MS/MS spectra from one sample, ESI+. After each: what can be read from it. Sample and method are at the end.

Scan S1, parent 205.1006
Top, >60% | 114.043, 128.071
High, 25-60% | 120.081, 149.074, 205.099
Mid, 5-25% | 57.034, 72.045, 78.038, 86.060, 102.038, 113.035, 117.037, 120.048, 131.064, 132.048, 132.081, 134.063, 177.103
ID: The ion is C8H17N2O2S+. Class: Carboxylic acids and derivatives. Confidence 0.97. RT = 133 s.
Fragment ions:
  205.099: C8H17N2O2S+ (precursor)
  149.074: C5H13N2OS+
  134.063: C5H12NOS+
  132.048: C5H10NOS+
  131.064: C5H11N2S+
  128.071: C6H10NO2+
  120.081: C8H10N+
  120.048: C4H10NOS+
  117.037: C5H9OS+
  113.035: C4H5N2O2+
  102.038: C4H8NS+
  86.060: C4H8NO+
  78.038: C2H8NS+
  72.045: C3H6NO+
  57.034: C3H5O+

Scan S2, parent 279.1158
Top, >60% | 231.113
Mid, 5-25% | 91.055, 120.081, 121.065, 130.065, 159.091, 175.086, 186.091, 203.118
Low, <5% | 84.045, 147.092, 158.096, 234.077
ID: C14H19N2O2S+; most likely C14H18N2O2S as [M+H]+. No structure assigned. Class: Carboxylic acids and derivatives. Confidence 0.99. RT = 140 s.
Candidates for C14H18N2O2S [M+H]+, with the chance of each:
  3-benzyl-6-(2-methylsulfanylethyl)piperazine-2,5-dione, CSCCC1NC(=O)C(Cc2ccccc2)NC1=O (in silico) 0.21
  none of these 0.79
Fragment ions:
  231.113: C13H15N2O2+
  203.118: C12H15N2O+
  186.091: C12H12NO+
  175.086: C10H11N2O+
  159.091: C10H11N2+
  130.065: C9H8N+
  121.065: C8H9O+
  120.081: C8H10N+
  91.055: C7H7+
  84.045: C4H6NO+

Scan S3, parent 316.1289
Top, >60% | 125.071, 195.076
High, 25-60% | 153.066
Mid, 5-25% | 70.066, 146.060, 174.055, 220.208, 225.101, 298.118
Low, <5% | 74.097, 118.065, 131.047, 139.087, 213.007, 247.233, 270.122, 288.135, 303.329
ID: C16H18N3O4+; most likely C16H17N3O4 as [M+H]+. No structure assigned. Confidence 0.98. RT = 115 s.
Candidates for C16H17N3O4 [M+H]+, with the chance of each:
  Asperochramide D, O=C1NC(CC2(O)C(=O)Nc3ccccc32)C(=O)N2CCCC12 0.08
  O=CNc1ccccc1C(=O)CC1NC(=O)C2CCCN2C1=O (in silico) 0.04
  none of these 0.88
Fragment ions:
  298.118: C16H16N3O3+
  195.076: C9H11N2O3+
  174.055: C10H8NO2+
  153.066: C7H9N2O2+
  146.060: C9H8NO+
  125.071: C6H9N2O+
  70.066: C4H8N+

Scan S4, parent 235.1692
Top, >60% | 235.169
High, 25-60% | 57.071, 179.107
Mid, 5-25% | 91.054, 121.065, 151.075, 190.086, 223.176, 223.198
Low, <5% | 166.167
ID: C15H23O2+; most likely C15H22O2 as [M+H]+. No structure assigned. Confidence 0.96. RT = 114 s.
Candidates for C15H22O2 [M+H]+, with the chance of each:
  3,5-Ditert-butyl-4-hydroxybenzaldehyde, CC(C)(C)c1cc(C=O)cc(C(C)(C)C)c1O 0.11
  none of these 0.89
Fragment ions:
  235.169: C15H23O2+ (precursor)
  179.107: C11H15O2+
  151.075: C9H11O2+
  121.065: C8H9O+
  91.054: C7H7+
  57.071: C4H9+

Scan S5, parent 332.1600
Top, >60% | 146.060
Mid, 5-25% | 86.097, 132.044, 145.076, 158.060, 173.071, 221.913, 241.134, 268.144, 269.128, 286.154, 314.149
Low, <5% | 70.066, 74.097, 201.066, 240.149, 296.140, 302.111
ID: C17H22N3O4+; most likely C17H21N3O4 as [M+H]+. No structure assigned. Confidence 0.98. RT = 144 s.
Candidates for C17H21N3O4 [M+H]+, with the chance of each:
  CC(C)CC1NC(=O)C2CC3(O)c4ccccc4NC3ON2C1=O (in silico) 0.06
  CC(C)CC1NC(=O)C2(O)CC3(O)c4ccccc4NC3N2C1=O (in silico) 0.05
  none of these 0.89
Fragment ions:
  286.154: C16H20N3O2+
  269.128: C16H17N2O2+
  268.144: C16H18N3O+
  241.134: C15H17N2O+
  201.066: C11H9N2O2+
  173.071: C10H9N2O+
  158.060: C10H8NO+
  146.060: C9H8NO+
  145.076: C9H9N2+
  132.044: C8H6NO+
  86.097: C5H12N+
  74.097: C4H12N+

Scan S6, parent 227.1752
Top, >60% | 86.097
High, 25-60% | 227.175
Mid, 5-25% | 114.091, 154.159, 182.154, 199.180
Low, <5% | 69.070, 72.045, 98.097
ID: The ion is C12H23N2O2+. Class: Carboxylic acids and derivatives. Confidence 1.00. RT = 145 s.
Fragment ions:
  227.175: C12H23N2O2+ (precursor)
  199.180: C11H23N2O+
  182.154: C11H20NO+
  154.159: C10H20N+
  114.091: C6H12NO+
  86.097: C5H12N+

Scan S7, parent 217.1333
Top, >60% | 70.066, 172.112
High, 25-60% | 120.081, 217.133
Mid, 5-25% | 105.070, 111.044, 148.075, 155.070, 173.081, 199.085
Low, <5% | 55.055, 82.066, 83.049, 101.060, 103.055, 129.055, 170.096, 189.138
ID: The ion is C13H17N2O+. Possibly formed in the source. Confidence 1.00. RT = 114 s.
Fragment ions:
  217.133: C13H17N2O+ (precursor)
  189.138: C12H17N2+
  172.112: C12H14N+
  148.075: C9H10NO+
  120.081: C8H10N+
  105.070: C8H9+
  83.049: C5H7O+
  70.066: C4H8N+

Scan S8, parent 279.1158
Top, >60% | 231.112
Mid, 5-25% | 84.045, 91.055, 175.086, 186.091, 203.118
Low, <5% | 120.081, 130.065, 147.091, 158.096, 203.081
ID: C14H19N2O2S+; most likely C14H18N2O2S as [M+H]+. No structure assigned. Class: Carboxylic acids and derivatives. Confidence 1.00. RT = 135 s.
Candidates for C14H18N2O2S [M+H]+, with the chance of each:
  3-benzyl-6-(2-methylsulfanylethyl)piperazine-2,5-dione, CSCCC1NC(=O)C(Cc2ccccc2)NC1=O (in silico) 0.21
  none of these 0.79
Fragment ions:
  231.112: C13H15N2O2+
  203.118: C12H15N2O+
  186.091: C12H12NO+
  175.086: C10H11N2O+
  130.065: C9H8N+
  120.081: C8H10N+
  91.055: C7H7+
  84.045: C4H6NO+

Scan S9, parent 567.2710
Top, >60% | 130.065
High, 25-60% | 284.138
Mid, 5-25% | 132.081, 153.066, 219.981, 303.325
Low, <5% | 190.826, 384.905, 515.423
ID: The ion is C32H35N6O4+. Class: Carboxylic acids and derivatives. Confidence 1.00. RT = 132 s.
Candidates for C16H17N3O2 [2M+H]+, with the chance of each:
  cyclo(L-Trp-L-Pro), O=C1NC(Cc2c[nH]c3ccccc23)C(=O)N2CCCC12 0.30
  none of these 0.70
Fragment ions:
  284.138: C14H16N6O+•
  153.066: C7H9N2O2+
  132.081: C9H10N+
  130.065: C9H8N+

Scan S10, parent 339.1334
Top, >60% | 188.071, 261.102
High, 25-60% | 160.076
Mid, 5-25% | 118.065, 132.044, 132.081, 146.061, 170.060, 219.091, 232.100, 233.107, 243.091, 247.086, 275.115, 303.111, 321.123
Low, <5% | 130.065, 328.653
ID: C19H19N2O4+; most likely C19H18N2O4 as [M+H]+. No structure assigned. Confidence 0.88. RT = 111 s.
Fragment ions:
  321.123: C19H17N2O3+
  261.102: C17H13N2O+
  247.086: C16H11N2O+
  233.107: C16H13N2+
  232.100: C16H12N2+•
  219.091: C15H11N2+
  188.071: C11H10NO2+
  170.060: C11H8NO+
  160.076: C10H10NO+
  146.061: C9H8NO+
  132.081: C9H10N+
  132.044: C8H6NO+
  130.065: C9H8N+
  118.065: C8H8N+

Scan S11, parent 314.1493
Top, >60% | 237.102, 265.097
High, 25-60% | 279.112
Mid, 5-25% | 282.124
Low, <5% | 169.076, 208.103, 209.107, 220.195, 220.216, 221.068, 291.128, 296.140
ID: Ion formula probably C17H20N3O3+. Confidence 0.73. RT = 110 s.
Fragment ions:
  296.140: C17H18N3O2+
  282.124: C16H16N3O2+
  279.112: C17H15N2O2+
  265.097: C16H13N2O2+
  237.102: C15H13N2O+

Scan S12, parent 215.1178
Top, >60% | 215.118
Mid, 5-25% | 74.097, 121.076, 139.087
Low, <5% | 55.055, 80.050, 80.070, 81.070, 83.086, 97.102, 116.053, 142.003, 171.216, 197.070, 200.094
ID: C13H15N2O+; most likely C13H14N2O as [M+H]+. No structure assigned. Confidence 0.95. RT = 152 s.
Candidates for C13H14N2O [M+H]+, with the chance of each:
  4-[(5,6-dimethylpyrazin-2-yl)methyl]phenol, Cc1ncc(Cc2ccc(O)cc2)nc1C 0.11
  Cc1cnc(C)c(Cc2ccc(O)cc2)n1 (in silico) 0.05
  none of these 0.84
Fragment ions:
  215.118: C13H15N2O+ (precursor)
  139.087: C7H11N2O+
  121.076: C7H9N2+
  83.086: C6H11+
  81.070: C6H9+
  80.050: C5H6N+
  55.055: C4H7+

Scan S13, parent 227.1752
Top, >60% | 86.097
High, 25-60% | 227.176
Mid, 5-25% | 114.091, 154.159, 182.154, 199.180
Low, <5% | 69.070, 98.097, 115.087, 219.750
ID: The ion is C12H23N2O2+. Class: Carboxylic acids and derivatives. Confidence 1.00. RT = 139 s.
Fragment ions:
  227.176: C12H23N2O2+ (precursor)
  199.180: C11H23N2O+
  182.154: C11H20NO+
  154.159: C10H20N+
  114.091: C6H12NO+
  86.097: C5H12N+
  69.070: C5H9+

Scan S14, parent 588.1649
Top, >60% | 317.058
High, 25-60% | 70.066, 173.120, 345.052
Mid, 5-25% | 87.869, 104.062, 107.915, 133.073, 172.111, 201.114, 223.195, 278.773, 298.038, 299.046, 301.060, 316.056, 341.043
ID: No confident match or formula. RT = 124 s

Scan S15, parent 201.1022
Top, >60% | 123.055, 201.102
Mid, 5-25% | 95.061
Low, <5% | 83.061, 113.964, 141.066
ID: C12H13N2O+; most likely C12H12N2O as [M+H]+. No structure assigned. Confidence 0.98. RT = 150 s.
Candidates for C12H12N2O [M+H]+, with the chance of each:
  3-benzyl-5-methyl-1H-pyrazin-2-one, Cc1c[nH]c(=O)c(Cc2ccccc2)n1 0.19
  Cc1cnc(Cc2ccccc2)c(=O)[nH]1 (in silico) 0.04
  none of these 0.77
Fragment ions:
  201.102: C12H13N2O+ (precursor)
  123.055: C6H7N2O+
  95.061: C5H7N2+

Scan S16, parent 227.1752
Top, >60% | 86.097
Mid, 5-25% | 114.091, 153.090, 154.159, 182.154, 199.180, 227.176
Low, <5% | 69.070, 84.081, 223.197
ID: The ion is C12H23N2O2+. Class: Carboxylic acids and derivatives. Confidence 1.00. RT = 133 s.
Fragment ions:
  227.176: C12H23N2O2+ (precursor)
  182.154: C11H20NO+
  154.159: C10H20N+
  153.090: C9H13O2+
  114.091: C6H12NO+
  86.097: C5H12N+

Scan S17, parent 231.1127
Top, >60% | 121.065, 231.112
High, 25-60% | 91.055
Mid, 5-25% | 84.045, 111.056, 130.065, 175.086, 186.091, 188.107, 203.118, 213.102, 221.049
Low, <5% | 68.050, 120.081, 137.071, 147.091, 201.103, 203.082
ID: The ion is C13H15N2O2+. Confidence 1.00. RT = 139 s.
Fragment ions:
  231.112: C13H15N2O2+ (precursor)
  213.102: C13H13N2O+
  203.118: C12H15N2O+
  201.103: C12H13N2O+
  188.107: C12H14NO+
  186.091: C12H12NO+
  175.086: C10H11N2O+
  130.065: C9H8N+
  121.065: C8H9O+
  111.056: C5H7N2O+
  91.055: C7H7+
  84.045: C4H6NO+

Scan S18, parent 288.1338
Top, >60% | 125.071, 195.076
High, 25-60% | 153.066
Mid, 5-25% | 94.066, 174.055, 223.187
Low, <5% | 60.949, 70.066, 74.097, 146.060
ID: The ion is C15H18N3O3+. Confidence 1.00. RT = 113 s.
Fragment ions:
  195.076: C9H11N2O3+
  174.055: C10H8NO2+
  153.066: C7H9N2O2+
  146.060: C9H8NO+
  125.071: C6H9N2O+
  94.066: C6H8N+
  70.066: C4H8N+

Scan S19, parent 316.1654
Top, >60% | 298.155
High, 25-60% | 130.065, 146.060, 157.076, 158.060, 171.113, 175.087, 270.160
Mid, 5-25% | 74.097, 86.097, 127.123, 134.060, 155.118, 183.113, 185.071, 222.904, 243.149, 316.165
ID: [M+H]+ of C17H21N3O3; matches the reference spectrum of CC(C)CC1NC(=O)C2CC3(O)c4ccccc4NC3N2C1=O. No standard was run, so an isomer is possible. Compound class: Organoheterocyclic compounds / Indoles and derivatives. RT = 134 s.
Fragment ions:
  316.165: C17H22N3O3+ (precursor)
  298.155: C17H20N3O2+
  270.160: C16H20N3O+
  243.149: C15H19N2O+
  185.071: C11H9N2O+
  183.113: C9H15N2O2+
  175.087: C10H11N2O+
  171.113: C8H15N2O2+
  158.060: C10H8NO+
  157.076: C10H9N2+
  155.118: C8H15N2O+
  146.060: C9H8NO+
  134.060: C8H8NO+
  130.065: C9H8N+
  127.123: C7H15N2+
  86.097: C5H12N+

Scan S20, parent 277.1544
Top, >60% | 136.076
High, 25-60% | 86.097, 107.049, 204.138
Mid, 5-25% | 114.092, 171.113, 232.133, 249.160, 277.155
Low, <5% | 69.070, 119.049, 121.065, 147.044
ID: Level 2: Cyclo(Tyr-Leu) | C15H20N2O3 | [M+H]+ | CC(C)CC1NC(=O)C(Cc2ccc(O)cc2)NC1=O A positional isomer or stereoisomer could give the same spectrum. Compound class: Organic acids and derivatives > Carboxylic acids and derivatives. RT = 114 s.
Fragment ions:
  277.155: C15H21N2O3+ (precursor)
  249.160: C14H21N2O2+
  232.133: C14H18NO2+
  204.138: C13H18NO+
  171.113: C8H15N2O2+
  147.044: C9H7O2+
  136.076: C8H10NO+
  121.065: C8H9O+
  119.049: C8H7O+
  114.092: C6H12NO+
  107.049: C7H7O+
  86.097: C5H12N+
  69.070: C5H9+

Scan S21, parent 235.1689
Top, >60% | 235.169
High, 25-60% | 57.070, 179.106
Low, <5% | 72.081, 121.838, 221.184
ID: C15H23O2+; most likely C15H22O2 as [M+H]+. No structure assigned. Confidence 0.91. RT = 152 s.
Candidates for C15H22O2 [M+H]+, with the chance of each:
  3,5-Ditert-butyl-4-hydroxybenzaldehyde, CC(C)(C)c1cc(C=O)cc(C(C)(C)C)c1O 0.41
  3,5-Di-tert-butylsalicylaldehyde, CC(C)(C)c1cc(C=O)c(O)c(C(C)(C)C)c1 0.06
  none of these 0.53
Fragment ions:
  235.169: C15H23O2+ (precursor)
  179.106: C11H15O2+
  57.070: C4H9+

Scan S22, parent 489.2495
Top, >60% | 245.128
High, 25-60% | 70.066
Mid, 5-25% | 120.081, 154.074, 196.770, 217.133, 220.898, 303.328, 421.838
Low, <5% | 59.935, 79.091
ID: The ion is C28H33N4O4+. Class: Carboxylic acids and derivatives. Confidence 1.00. RT = 113 s.
Fragment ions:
  245.128: C14H17N2O2+
  217.133: C13H17N2O+
  154.074: C7H10N2O2+•
  120.081: C8H10N+
  70.066: C4H8N+

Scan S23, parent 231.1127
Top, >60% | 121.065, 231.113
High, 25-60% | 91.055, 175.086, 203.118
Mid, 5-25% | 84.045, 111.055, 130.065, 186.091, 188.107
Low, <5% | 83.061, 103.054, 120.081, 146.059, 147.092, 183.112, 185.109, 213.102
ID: The ion is C13H15N2O2+. Confidence 1.00. RT = 134 s.
Fragment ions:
  231.113: C13H15N2O2+ (precursor)
  213.102: C13H13N2O+
  203.118: C12H15N2O+
  188.107: C12H14NO+
  186.091: C12H12NO+
  175.086: C10H11N2O+
  130.065: C9H8N+
  121.065: C8H9O+
  120.081: C8H10N+
  111.055: C5H7N2O+
  91.055: C7H7+
  84.045: C4H6NO+
  83.061: C4H7N2+

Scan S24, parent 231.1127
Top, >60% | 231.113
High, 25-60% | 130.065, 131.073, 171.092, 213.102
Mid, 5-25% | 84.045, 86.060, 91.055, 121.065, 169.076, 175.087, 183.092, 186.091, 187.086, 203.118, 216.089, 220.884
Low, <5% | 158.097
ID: The ion is C13H15N2O2+. Confidence 0.99. RT = 145 s.
Fragment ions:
  231.113: C13H15N2O2+ (precursor)
  216.089: C12H12N2O2+•
  213.102: C13H13N2O+
  203.118: C12H15N2O+
  187.086: C11H11N2O+
  186.091: C12H12NO+
  183.092: C12H11N2+
  175.087: C10H11N2O+
  171.092: C11H11N2+
  169.076: C11H9N2+
  158.097: C11H12N+
  131.073: C9H9N+•
  130.065: C9H8N+
  121.065: C8H9O+
  91.055: C7H7+
  86.060: C4H8NO+
  84.045: C4H6NO+

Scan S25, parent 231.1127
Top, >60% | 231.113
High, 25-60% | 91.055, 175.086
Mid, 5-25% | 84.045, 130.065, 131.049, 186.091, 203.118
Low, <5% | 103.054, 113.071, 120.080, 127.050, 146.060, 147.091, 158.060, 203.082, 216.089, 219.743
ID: The ion is C13H15N2O2+. Confidence 0.99. RT = 151 s.
Candidates, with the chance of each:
  3-benzyl-6-(2-hydroxyethyl)piperazine-2,5-dione, O=C1NC(Cc2ccccc2)C(=O)NC1CCO as [M+H-H2O]+ 0.12
  O=C1NC2CCC(=O)N2C1Cc1ccccc1 as [M+H]+ 0.06
  none of these 0.82
Fragment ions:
  231.113: C13H15N2O2+ (precursor)
  216.089: C12H12N2O2+•
  203.118: C12H15N2O+
  203.082: C11H11N2O2+
  186.091: C12H12NO+
  175.086: C10H11N2O+
  158.060: C10H8NO+
  147.091: C9H11N2+
  146.060: C9H8NO+
  131.049: C9H7O+
  130.065: C9H8N+
  127.050: C5H7N2O2+
  120.080: C8H10N+
  113.071: C5H9N2O+
  103.054: C8H7+
  91.055: C7H7+
  84.045: C4H6NO+

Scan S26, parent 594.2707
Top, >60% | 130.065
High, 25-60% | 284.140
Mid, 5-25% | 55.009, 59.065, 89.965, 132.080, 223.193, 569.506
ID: Not annotated. RT = 130 s

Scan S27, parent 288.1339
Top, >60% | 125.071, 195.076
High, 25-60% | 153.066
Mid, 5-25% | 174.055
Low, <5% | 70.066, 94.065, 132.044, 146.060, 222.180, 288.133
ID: The ion is C15H18N3O3+. Confidence 1.00. RT = 123 s.
Fragment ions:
  288.133: C15H18N3O3+ (precursor)
  195.076: C9H11N2O3+
  174.055: C10H8NO2+
  153.066: C7H9N2O2+
  125.071: C6H9N2O+

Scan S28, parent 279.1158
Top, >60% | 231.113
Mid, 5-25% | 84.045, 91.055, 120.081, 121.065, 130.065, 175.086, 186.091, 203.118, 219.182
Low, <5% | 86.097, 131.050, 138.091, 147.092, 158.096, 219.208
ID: C14H19N2O2S+; most likely C14H18N2O2S as [M+H]+. No structure assigned. Class: Carboxylic acids and derivatives. Confidence 0.98. RT = 152 s.
Candidates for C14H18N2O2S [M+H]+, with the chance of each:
  3-benzyl-6-(2-methylsulfanylethyl)piperazine-2,5-dione, CSCCC1NC(=O)C(Cc2ccccc2)NC1=O (in silico) 0.21
  none of these 0.79
Fragment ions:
  231.113: C13H15N2O2+
  203.118: C12H15N2O+
  186.091: C12H12NO+
  175.086: C10H11N2O+
  138.091: C8H12NO+
  130.065: C9H8N+
  121.065: C8H9O+
  120.081: C8H10N+
  91.055: C7H7+
  84.045: C4H6NO+

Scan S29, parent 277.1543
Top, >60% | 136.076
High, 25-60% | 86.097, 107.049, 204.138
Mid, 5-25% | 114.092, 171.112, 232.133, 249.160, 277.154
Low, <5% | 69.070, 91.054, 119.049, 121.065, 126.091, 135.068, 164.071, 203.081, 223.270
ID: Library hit: Cyclo(Tyr-Leu); C15H20N2O3; [M+H]+; CC(C)CC1NC(=O)C(Cc2ccc(O)cc2)NC1=O. Stereochemistry is not determined. Class: Carboxylic acids and derivatives. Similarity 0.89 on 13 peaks. RT = 120 s.
Fragment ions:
  277.154: C15H21N2O3+ (precursor)
  249.160: C14H21N2O2+
  232.133: C14H18NO2+
  204.138: C13H18NO+
  171.112: C8H15N2O2+
  164.071: C9H10NO2+
  136.076: C8H10NO+
  126.091: C7H12NO+
  121.065: C8H9O+
  119.049: C8H7O+
  114.092: C6H12NO+
  107.049: C7H7O+
  91.054: C7H7+
  86.097: C5H12N+
  69.070: C5H9+

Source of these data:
Organism: Pseudomonas donghuensis
MS platform: Q Exactive HF
Sample: strain: SVBP6
Dataset: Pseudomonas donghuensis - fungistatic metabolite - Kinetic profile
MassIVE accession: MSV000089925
